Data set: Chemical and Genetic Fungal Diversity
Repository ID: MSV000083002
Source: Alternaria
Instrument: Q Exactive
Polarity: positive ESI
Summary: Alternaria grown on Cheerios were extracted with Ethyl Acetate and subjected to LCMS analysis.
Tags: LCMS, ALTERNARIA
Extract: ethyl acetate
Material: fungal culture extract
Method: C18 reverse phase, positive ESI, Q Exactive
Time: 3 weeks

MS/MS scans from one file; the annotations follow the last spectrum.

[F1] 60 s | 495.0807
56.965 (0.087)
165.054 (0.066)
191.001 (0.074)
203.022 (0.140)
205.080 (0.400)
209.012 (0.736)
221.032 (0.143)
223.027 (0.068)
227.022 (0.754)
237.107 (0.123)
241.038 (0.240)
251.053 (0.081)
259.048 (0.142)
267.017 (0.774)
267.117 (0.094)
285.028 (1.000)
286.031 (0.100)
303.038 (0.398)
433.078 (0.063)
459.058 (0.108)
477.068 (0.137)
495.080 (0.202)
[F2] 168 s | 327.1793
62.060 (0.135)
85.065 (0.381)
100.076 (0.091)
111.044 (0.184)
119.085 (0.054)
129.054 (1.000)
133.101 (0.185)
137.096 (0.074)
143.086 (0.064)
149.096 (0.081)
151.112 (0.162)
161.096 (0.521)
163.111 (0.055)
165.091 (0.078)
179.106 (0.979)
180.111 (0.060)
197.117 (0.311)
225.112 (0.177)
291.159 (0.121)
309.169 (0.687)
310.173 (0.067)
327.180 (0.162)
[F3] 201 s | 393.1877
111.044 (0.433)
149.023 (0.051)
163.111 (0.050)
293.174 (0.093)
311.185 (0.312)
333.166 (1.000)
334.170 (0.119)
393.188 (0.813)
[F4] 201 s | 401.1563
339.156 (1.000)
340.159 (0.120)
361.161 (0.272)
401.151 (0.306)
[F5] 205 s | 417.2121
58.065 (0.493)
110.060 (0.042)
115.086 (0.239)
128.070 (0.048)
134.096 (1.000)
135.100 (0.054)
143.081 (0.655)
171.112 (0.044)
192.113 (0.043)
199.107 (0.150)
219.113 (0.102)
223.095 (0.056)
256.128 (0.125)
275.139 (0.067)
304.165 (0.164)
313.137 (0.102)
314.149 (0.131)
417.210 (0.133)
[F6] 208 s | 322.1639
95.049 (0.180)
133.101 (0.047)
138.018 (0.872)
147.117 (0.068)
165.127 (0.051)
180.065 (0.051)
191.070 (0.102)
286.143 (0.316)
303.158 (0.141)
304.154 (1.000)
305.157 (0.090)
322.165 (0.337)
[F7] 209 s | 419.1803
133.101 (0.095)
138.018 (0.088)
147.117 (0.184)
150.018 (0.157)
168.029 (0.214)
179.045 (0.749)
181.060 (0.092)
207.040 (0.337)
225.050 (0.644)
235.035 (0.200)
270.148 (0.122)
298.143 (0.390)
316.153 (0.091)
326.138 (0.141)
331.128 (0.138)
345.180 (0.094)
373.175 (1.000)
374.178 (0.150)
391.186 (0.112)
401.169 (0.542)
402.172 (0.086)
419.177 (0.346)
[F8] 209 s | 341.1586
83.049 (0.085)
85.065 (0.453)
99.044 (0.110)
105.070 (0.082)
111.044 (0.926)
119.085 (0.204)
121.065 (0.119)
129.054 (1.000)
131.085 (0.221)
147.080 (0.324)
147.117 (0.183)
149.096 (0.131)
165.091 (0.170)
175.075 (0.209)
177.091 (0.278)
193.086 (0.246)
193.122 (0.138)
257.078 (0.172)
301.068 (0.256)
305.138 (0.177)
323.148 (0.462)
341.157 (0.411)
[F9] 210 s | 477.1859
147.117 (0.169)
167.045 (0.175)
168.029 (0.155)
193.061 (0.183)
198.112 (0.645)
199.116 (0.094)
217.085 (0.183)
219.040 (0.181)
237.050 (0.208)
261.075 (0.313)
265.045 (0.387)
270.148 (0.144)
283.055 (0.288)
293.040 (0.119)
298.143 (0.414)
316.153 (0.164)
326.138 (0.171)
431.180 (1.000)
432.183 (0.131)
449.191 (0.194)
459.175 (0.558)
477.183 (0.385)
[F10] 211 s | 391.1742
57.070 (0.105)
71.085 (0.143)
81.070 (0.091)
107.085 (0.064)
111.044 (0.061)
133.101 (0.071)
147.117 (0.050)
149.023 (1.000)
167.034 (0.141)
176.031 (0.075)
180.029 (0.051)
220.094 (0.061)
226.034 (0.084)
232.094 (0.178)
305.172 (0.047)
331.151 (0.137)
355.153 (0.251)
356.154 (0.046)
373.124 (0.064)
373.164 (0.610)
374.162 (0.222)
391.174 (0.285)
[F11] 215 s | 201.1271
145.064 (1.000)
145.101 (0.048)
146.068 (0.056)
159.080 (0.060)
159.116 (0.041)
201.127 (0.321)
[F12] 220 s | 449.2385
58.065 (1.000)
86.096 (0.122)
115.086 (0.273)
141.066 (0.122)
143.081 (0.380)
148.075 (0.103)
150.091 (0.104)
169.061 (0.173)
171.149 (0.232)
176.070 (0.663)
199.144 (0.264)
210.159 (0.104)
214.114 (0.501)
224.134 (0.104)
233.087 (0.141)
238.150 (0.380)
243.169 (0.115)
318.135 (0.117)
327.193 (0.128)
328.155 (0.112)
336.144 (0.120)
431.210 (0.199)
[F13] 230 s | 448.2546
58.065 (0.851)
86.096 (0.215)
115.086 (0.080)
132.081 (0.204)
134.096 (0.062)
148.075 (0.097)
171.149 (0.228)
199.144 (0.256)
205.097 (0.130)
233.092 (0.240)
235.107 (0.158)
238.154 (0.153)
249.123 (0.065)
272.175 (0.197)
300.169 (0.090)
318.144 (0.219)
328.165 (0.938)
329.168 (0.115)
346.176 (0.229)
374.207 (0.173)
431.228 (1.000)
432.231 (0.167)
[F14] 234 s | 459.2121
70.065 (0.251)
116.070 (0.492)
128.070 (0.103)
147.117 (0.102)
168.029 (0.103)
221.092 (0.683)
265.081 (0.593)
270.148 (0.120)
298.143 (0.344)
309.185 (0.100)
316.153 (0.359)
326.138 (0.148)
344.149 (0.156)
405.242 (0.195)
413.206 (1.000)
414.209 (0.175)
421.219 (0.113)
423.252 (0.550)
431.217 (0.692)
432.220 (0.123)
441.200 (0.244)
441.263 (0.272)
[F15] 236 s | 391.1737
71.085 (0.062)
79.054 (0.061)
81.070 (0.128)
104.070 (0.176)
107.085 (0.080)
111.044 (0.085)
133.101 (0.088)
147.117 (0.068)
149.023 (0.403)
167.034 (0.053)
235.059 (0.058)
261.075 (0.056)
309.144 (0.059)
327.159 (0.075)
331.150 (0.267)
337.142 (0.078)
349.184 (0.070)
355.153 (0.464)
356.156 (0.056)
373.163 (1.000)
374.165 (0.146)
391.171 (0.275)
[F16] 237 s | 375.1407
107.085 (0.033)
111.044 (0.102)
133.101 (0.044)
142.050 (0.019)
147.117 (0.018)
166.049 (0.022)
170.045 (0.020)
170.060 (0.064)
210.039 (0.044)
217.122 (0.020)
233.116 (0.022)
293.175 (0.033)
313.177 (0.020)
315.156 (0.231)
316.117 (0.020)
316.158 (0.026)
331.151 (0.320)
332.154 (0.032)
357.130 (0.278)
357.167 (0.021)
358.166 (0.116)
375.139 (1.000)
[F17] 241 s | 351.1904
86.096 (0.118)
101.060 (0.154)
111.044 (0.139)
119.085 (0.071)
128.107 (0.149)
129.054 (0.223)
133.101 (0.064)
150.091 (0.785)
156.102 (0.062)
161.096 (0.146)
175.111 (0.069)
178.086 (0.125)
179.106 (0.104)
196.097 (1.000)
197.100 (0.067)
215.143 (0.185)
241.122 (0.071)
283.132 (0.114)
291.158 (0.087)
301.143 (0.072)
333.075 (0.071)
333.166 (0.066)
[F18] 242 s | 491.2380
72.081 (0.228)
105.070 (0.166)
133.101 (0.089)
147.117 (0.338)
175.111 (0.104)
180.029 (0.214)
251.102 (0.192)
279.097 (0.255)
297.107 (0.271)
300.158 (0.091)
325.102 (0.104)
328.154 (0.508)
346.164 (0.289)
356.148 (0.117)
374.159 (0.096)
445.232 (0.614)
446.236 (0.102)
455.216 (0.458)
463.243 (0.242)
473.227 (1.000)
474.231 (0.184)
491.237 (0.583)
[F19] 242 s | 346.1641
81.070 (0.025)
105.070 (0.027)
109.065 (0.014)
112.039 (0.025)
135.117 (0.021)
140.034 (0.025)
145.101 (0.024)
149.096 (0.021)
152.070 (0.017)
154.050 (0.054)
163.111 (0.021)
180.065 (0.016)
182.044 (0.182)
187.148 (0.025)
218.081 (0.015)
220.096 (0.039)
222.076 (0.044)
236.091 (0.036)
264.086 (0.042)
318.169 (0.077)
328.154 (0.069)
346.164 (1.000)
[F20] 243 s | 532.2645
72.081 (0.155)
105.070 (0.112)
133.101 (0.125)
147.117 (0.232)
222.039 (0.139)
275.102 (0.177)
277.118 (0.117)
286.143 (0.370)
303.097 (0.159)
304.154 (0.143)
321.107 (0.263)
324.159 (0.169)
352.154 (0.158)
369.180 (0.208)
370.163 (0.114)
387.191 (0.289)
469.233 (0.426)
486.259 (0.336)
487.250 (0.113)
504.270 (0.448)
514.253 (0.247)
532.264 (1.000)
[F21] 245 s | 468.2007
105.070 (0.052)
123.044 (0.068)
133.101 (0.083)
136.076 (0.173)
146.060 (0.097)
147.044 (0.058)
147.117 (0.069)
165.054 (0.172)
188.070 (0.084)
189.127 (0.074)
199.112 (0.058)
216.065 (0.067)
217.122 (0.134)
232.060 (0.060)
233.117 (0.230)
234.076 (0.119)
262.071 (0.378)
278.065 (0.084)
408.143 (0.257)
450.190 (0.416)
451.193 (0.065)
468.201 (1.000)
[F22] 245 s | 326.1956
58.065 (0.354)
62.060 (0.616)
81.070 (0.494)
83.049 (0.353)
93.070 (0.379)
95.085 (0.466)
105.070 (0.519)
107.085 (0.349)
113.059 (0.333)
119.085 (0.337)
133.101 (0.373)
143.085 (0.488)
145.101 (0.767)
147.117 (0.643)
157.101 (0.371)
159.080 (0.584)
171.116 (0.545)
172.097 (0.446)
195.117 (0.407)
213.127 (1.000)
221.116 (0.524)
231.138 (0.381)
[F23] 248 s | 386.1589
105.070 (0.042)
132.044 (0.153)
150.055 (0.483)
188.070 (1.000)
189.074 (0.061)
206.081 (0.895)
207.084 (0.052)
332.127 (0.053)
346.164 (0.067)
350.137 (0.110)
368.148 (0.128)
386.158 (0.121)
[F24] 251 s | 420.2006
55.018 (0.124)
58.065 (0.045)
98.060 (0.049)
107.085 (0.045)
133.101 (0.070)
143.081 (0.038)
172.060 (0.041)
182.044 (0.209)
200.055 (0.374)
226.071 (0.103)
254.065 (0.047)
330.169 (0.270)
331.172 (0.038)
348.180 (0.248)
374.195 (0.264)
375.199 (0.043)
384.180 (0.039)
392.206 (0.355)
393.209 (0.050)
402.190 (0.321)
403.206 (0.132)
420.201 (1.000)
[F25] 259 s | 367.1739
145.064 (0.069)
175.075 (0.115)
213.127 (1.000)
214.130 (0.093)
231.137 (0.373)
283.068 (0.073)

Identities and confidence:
F1 (495.0807): Precursor ion composition C18H14F3N8O4S+; no structure assigned.
Peaks: 495.080 C18H14F3N8O4S+ precursor; 477.068 C18H12F3N8O3S+ (loss of H2O); 459.058 C18H10F3N8O2S+ (loss of 2 H2O)
F2 (327.1793): Composition C17H27O6+; not identified further.
Peaks: 327.180 C17H27O6+ precursor; 309.169 C17H25O5+ (loss of H2O); 291.159 C17H23O4+ (loss of 2 H2O); 225.112 C12H17O4+ (loss of C5H10O2); 197.117 C11H17O3+ (loss of C6H10O3); 179.106 C11H15O2+ (loss of C6H12O4); 165.091 C10H13O2+ (loss of C7H14O4); 163.111 C11H15O+ (loss of C6H12O5); 161.096 C11H13O+ (loss of C6H14O5); 151.112 C10H15O+ (loss of C7H12O5); 149.096 C10H13O+ (loss of C7H14O5); 143.086 C11H11+ (loss of C6H16O6); 137.096 C9H13O+ (loss of C8H14O5); 129.054 C6H9O3+ (loss of C11H18O3); 119.085 C9H11+; 111.044 C6H7O2+; 85.065 C5H9O+
F3 (393.1877): Likely formula C19H30O7 ([M+Na]+, ion C19H30NaO7+).
Peaks: 393.188 C19H30NaO7+ precursor; 333.166 C17H26NaO5+ (loss of C2H4O2); 311.185 C17H27O5+ (loss of C2H3NaO2); 293.174 C17H25O4+ (loss of C2H5NaO3); 163.111 C11H15O+; 149.023 C8H5O3+; 111.044 C6H7O2+
F4 (401.1563): Likely formula C20H26O7 ([M+Na]+, ion C20H26NaO7+).
Peaks: 339.156 C19H24NaO4+ (loss of CH2O3)
F5 (417.2121): Likely formula C21H28N4O5 ([M+H]+, ion C21H29N4O5+). Class: Carboxylic acids and derivatives.
Peaks: 417.210 C21H29N4O5+ precursor; 314.149 C17H20N3O3+ (loss of C4H9NO2); 304.165 C16H22N3O3+ (loss of C5H7NO2); 275.139 C15H19N2O3+ (loss of C6H10N2O2); 256.128 C11H18N3O4+ (loss of C10H11NO); 219.113 C12H15N2O2+ (loss of C9H14N2O3); 199.107 C9H15N2O3+; 192.113 C10H14N3O+; 171.112 C8H15N2O2+; 143.081 C6H11N2O2+; 134.096 C9H12N+; 128.070 C6H10NO2+; 115.086 C5H11N2O+; 110.060 C6H8NO+; 58.065 C3H8N+
F6 (322.1639): Likely formula C17H23NO5 ([M+H]+, ion C17H24NO5+).
Peaks: 322.165 C17H24NO5+ precursor; 304.154 C17H22NO4+ (loss of H2O); 286.143 C17H20NO3+ (loss of 2 H2O); 191.070 C11H11O3+ (loss of C6H13NO2); 180.065 C9H10NO3+ (loss of C8H14O2); 165.127 C11H17O+ (loss of C6H7NO4); 138.018 C6H4NO3+ (loss of C11H20O2); 95.049 C6H7O+
F7 (419.1803): Composition C21H27N2O7+; not identified further.
Peaks: 419.177 C21H27N2O7+ precursor; 401.169 C21H25N2O6+ (loss of H2O); 391.186 C20H27N2O6+ (loss of CO); 373.175 C20H25N2O5+ (loss of CH2O2); 345.180 C19H25N2O4+ (loss of C2H2O3); 331.128 C17H19N2O5+ (loss of C4H8O2); 326.138 C19H20NO4+ (loss of C2H7NO3); 316.153 C18H22NO4+ (loss of C3H5NO3); 298.143 C18H20NO3+ (loss of C3H7NO4); 270.148 C17H20NO2+ (loss of C4H7NO5); 235.035 C10H7N2O5+ (loss of C11H20O2); 225.050 C9H9N2O5+ (loss of C12H18O2); 207.040 C9H7N2O4+; 181.060 C8H9N2O3+; 179.045 C8H7N2O3+; 168.029 C7H6NO4+; 150.018 C7H4NO3+; 138.018 C6H4NO3+
F8 (341.1586): Composition C17H25O7+; not identified further.
Peaks: 341.157 C17H25O7+ precursor; 323.148 C17H23O6+ (loss of H2O); 305.138 C17H21O5+ (loss of 2 H2O); 193.122 C12H17O2+ (loss of C5H8O5); 193.086 C11H13O3+ (loss of C6H12O4); 177.091 C11H13O2+ (loss of C6H12O5); 175.075 C11H11O2+ (loss of C6H14O5); 165.091 C10H13O2+ (loss of C7H12O5); 149.096 C10H13O+ (loss of C7H12O6); 147.080 C10H11O+ (loss of C7H14O6); 131.085 C10H11+; 129.054 C6H9O3+; 121.065 C8H9O+; 119.085 C9H11+; 111.044 C6H7O2+; 105.070 C8H9+; 99.044 C5H7O2+; 85.065 C5H9O+; 83.049 C5H7O+
F9 (477.1859): Likely formula C23H28N2O9 ([M+H]+, ion C23H29N2O9+).
Peaks: 477.183 C23H29N2O9+ precursor; 459.175 C23H27N2O8+ (loss of H2O); 449.191 C22H29N2O8+ (loss of CO); 431.180 C22H27N2O7+ (loss of CH2O2); 326.138 C19H20NO4+ (loss of C4H9NO5); 316.153 C18H22NO4+ (loss of C5H7NO5); 298.143 C18H20NO3+ (loss of C5H9NO6); 293.040 C12H9N2O7+ (loss of C11H20O2); 283.055 C11H11N2O7+ (loss of C12H18O2); 270.148 C17H20NO2+; 265.045 C11H9N2O6+; 261.075 C14H13O5+; 237.050 C10H9N2O5+; 219.040 C10H7N2O4+; 217.085 C13H13O3+; 198.112 C10H16NO3+; 193.061 C9H9N2O3+; 168.029 C7H6NO4+; 167.045 C7H7N2O3+
F10 (391.1742): Likely formula C21H26O7 ([M+H]+, ion C21H27O7+).
Peaks: 391.174 C21H27O7+ precursor; 373.164 C21H25O6+ (loss of H2O); 355.153 C21H23O5+ (loss of 2 H2O); 167.034 C8H7O4+; 149.023 C8H5O3+; 111.044 C6H7O2+; 107.085 C8H11+; 81.070 C6H9+; 71.085 C5H11+; 57.070 C4H9+
F11 (201.1271): Composition C14H17O+; not identified further.
Peaks: 201.127 C14H17O+ precursor; 159.116 C12H15+ (loss of C2H2O); 159.080 C11H11O+ (loss of C3H6); 145.101 C11H13+ (loss of C3H4O); 145.064 C10H9O+ (loss of C4H8)
F12 (449.2385): Likely formula C22H32N4O6 ([M+H]+, ion C22H33N4O6+).
Peaks: 336.144 C17H22NO6+ (loss of C5H11N3); 327.193 C19H25N3O2+•; 318.135 C20H18N2O2+•; 233.087 C7H13N4O5+; 210.159 C11H20N3O+; 199.144 C10H19N2O2+; 176.070 C10H10NO2+; 171.149 C9H19N2O+; 169.061 C7H9N2O3+; 150.091 C9H12NO+; 148.075 C9H10NO+; 143.081 C6H11N2O2+; 141.066 C6H9N2O2+; 115.086 C5H11N2O+; 86.096 C5H12N+; 58.065 C3H8N+
F13 (448.2546): Likely formula C22H30N4O5 ([M+NH4]+, ion C22H34N5O5+).
Peaks: 431.228 C22H31N4O5+ (loss of NH3); 374.207 C20H28N3O4+ (loss of C2H6N2O); 346.176 C18H24N3O4+ (loss of C4H10N2O); 328.165 C18H22N3O3+ (loss of C4H12N2O2); 318.144 C16H20N3O4+ (loss of C6H14N2O); 272.175 C16H22N3O+ (loss of C6H12N2O4); 249.123 C13H17N2O3+ (loss of C9H17N3O2); 238.154 C12H20N3O2+; 235.107 C12H15N2O3+; 233.092 C12H13N2O3+; 205.097 C11H13N2O2+; 199.144 C10H19N2O2+; 171.149 C9H19N2O+; 148.075 C9H10NO+; 134.096 C9H12N+; 132.081 C9H10N+; 115.086 C5H11N2O+; 86.096 C5H12N+; 58.065 C3H8N+
F14 (459.2121): Composition C24H31N2O7+; not identified further. Class: Carboxylic acids and derivatives.
Peaks: 431.217 C23H31N2O6+ (loss of CO); 413.206 C23H29N2O5+ (loss of CH2O2); 344.149 C19H22NO5+ (loss of C5H9NO2); 326.138 C19H20NO4+ (loss of C5H11NO3); 316.153 C18H22NO4+ (loss of C6H9NO3); 309.185 C21H25O2+ (loss of C3H6N2O5); 298.143 C18H20NO3+ (loss of C6H11NO4); 270.148 C17H20NO2+ (loss of C7H11NO5); 265.081 C12H13N2O5+ (loss of C12H18O2); 221.092 C11H13N2O3+; 168.029 C7H6NO4+; 128.070 C6H10NO2+; 116.070 C5H10NO2+; 70.065 C4H8N+
F15 (391.1737): Composition C21H27O7+; not identified further.
Peaks: 391.171 C21H27O7+ precursor; 373.163 C21H25O6+ (loss of H2O); 355.153 C21H23O5+ (loss of 2 H2O); 337.142 C21H21O4+ (loss of 3 H2O); 327.159 C20H23O4+ (loss of CH2O2 + H2O); 261.075 C14H13O5+ (loss of C7H14O2); 235.059 C12H11O5+ (loss of C9H16O2); 167.034 C8H7O4+; 149.023 C8H5O3+; 111.044 C6H7O2+; 107.085 C8H11+; 81.070 C6H9+; 79.054 C6H7+; 71.085 C5H11+
F16 (375.1407): Likely formula C18H24O7 ([M+Na]+, ion C18H24NaO7+).
Peaks: 375.139 C18H24NaO7+ precursor; 357.130 C18H22NaO6+ (loss of H2O); 331.151 C17H24NaO5+ (loss of CO2); 217.122 C14H17O2+ (loss of C4H7NaO5); 111.044 C6H7O2+; 107.085 C8H11+
F17 (351.1904): Likely formula C18H26N2O5 ([M+H]+, ion C18H27N2O5+). Class: Carboxylic acids and derivatives.
Peaks: 291.158 C17H23O4+ (loss of CH4N2O); 241.122 C16H17O2+ (loss of C2H10N2O3); 215.143 C15H19O+ (loss of C3H8N2O4); 196.097 C10H14NO3+ (loss of C8H13NO2); 179.106 C11H15O2+ (loss of C7H12N2O3); 178.086 C10H12NO2+ (loss of C8H15NO3); 175.111 C12H15O+ (loss of C6H12N2O4); 161.096 C11H13O+ (loss of C7H14N2O4); 156.102 C8H14NO2+ (loss of C10H13NO3); 150.091 C9H12NO+; 129.054 C6H9O3+; 128.107 C7H14NO+; 119.085 C9H11+; 111.044 C6H7O2+; 101.060 C5H9O2+; 86.096 C5H12N+
F18 (491.2380): Likely formula C25H34N2O8 ([M+H]+, ion C25H35N2O8+). Class: Carboxylic acids and derivatives.
Peaks: 491.237 C25H35N2O8+ precursor; 473.227 C25H33N2O7+ (loss of H2O); 463.243 C24H35N2O7+ (loss of CO); 455.216 C25H31N2O6+ (loss of 2 H2O); 445.232 C24H33N2O6+ (loss of CH2O2); 374.159 C20H24NO6+ (loss of C5H11NO2); 356.148 C20H22NO5+ (loss of C5H13NO3); 346.164 C19H24NO5+ (loss of C6H11NO3); 328.154 C19H22NO4+ (loss of C6H13NO4); 325.102 C14H17N2O7+ (loss of C11H18O); 300.158 C18H22NO3+ (loss of C7H13NO5); 297.107 C13H17N2O6+ (loss of C12H18O2); 279.097 C13H15N2O5+; 251.102 C12H15N2O4+; 180.029 C8H6NO4+; 175.111 C12H15O+; 105.070 C8H9+; 72.081 C4H10N+
F19 (346.1641): Composition C19H24NO5+; not identified further.
Peaks: 346.164 C19H24NO5+ precursor; 328.154 C19H22NO4+ (loss of H2O); 318.169 C18H24NO4+ (loss of CO); 264.086 C13H14NO5+ (loss of C6H10); 236.091 C12H14NO4+ (loss of C7H10O); 222.076 C11H12NO4+ (loss of C8H12O); 220.096 C12H14NO3+ (loss of C7H10O2); 218.081 C12H12NO3+ (loss of C7H12O2); 187.148 C14H19+ (loss of C5H5NO5); 182.044 C8H8NO4+ (loss of C11H16O); 180.065 C9H10NO3+ (loss of C10H14O2); 163.111 C11H15O+ (loss of C8H9NO4); 154.050 C7H8NO3+ (loss of C12H16O2); 152.070 C8H10NO2+ (loss of C11H14O3); 149.096 C10H13O+ (loss of C9H11NO4); 145.101 C11H13+; 140.034 C6H6NO3+; 135.117 C10H15+; 112.039 C5H6NO2+; 109.065 C7H9O+; 105.070 C8H9+; 81.070 C6H9+
F20 (532.2645): Likely formula C27H37N3O8 ([M+H]+, ion C27H38N3O8+).
Peaks: 532.264 C27H38N3O8+ precursor; 514.253 C27H36N3O7+ (loss of H2O); 504.270 C26H38N3O7+ (loss of CO); 486.259 C26H36N3O6+ (loss of CH2O2); 469.233 C26H33N2O6+ (loss of CH5NO2); 387.191 C21H27N2O5+ (loss of C6H11NO3); 370.163 C18H26O8+•; 369.180 C21H25N2O4+ (loss of C6H13NO4); 352.154 C21H22NO4+ (loss of C6H16N2O4); 324.159 C20H22NO3+; 321.107 C15H17N2O6+; 304.154 C17H22NO4+; 303.097 C15H15N2O5+; 286.143 C17H20NO3+; 277.118 C14H17N2O4+; 275.102 C14H15N2O4+; 222.039 C10H8NO5+; 105.070 C8H9+; 72.081 C4H10N+
F21 (468.2007): Composition C26H30NO7+; not identified further.
Peaks: 468.201 C26H30NO7+ precursor; 450.190 C26H28NO6+ (loss of H2O); 408.143 C23H22NO6+ (loss of C3H8O); 278.065 C13H12NO6+ (loss of C13H18O); 262.071 C13H12NO5+; 234.076 C12H12NO4+; 233.117 C14H17O3+; 232.060 C12H10NO4+; 217.122 C14H17O2+; 216.065 C12H10NO3+; 199.112 C14H15O+; 189.127 C13H17O+; 188.070 C11H10NO2+; 165.054 C9H9O3+; 147.044 C9H7O2+; 146.060 C9H8NO+; 136.076 C8H10NO+; 123.044 C7H7O2+; 105.070 C8H9+
F22 (326.1956): Composition C17H28NO5+; not identified further.
Peaks: 231.138 C15H19O2+ (loss of C2H9NO3); 213.127 C15H17O+ (loss of C2H11NO4); 195.117 C15H15+ (loss of C2H13NO5); 172.097 C8H14NO3+ (loss of C9H14O2); 171.116 C13H15+ (loss of C4H13NO5); 159.080 C11H11O+ (loss of C6H17NO4); 157.101 C12H13+ (loss of C5H15NO5); 145.101 C11H13+ (loss of C6H15NO5); 143.085 C11H11+ (loss of C6H17NO5); 119.085 C9H11+; 113.059 C6H9O2+; 107.085 C8H11+; 105.070 C8H9+; 95.085 C7H11+; 93.070 C7H9+; 83.049 C5H7O+; 81.070 C6H9+; 62.060 C2H8NO+; 58.065 C3H8N+
F23 (386.1589): Likely formula C21H23NO6 ([M+H]+, ion C21H24NO6+).
Peaks: 386.158 C21H24NO6+ precursor; 368.148 C21H22NO5+ (loss of H2O); 350.137 C21H20NO4+ (loss of 2 H2O); 332.127 C21H18NO3+ (loss of 3 H2O); 206.081 C11H12NO3+ (loss of C10H12O3); 188.070 C11H10NO2+ (loss of C10H14O4); 150.055 C8H8NO2+; 132.044 C8H6NO+; 105.070 C8H9+
F24 (420.2006): Likely formula C22H29NO7 ([M+H]+, ion C22H30NO7+).
Peaks: 420.201 C22H30NO7+ precursor; 402.190 C22H28NO6+ (loss of H2O); 392.206 C21H30NO6+ (loss of CO); 384.180 C22H26NO5+ (loss of 2 H2O); 374.195 C21H28NO5+ (loss of CH2O2); 348.180 C19H26NO5+ (loss of C3H4O2); 330.169 C19H24NO4+ (loss of C3H6O3); 254.065 C11H12NO6+ (loss of C11H18O); 226.071 C10H12NO5+ (loss of C12H18O2); 200.055 C8H10NO5+; 182.044 C8H8NO4+; 172.060 C7H10NO4+; 107.085 C8H11+; 98.060 C5H8NO+; 58.065 C3H8N+; 55.018 C3H3O+
F25 (367.1739): Likely formula C19H26O7 ([M+H]+, ion C19H27O7+). Class: Prenol lipids.
Peaks: 231.137 C15H19O2+ (loss of C4H8O5); 213.127 C15H17O+ (loss of C4H10O6); 175.075 C11H11O2+ (loss of C8H16O5); 145.064 C10H9O+
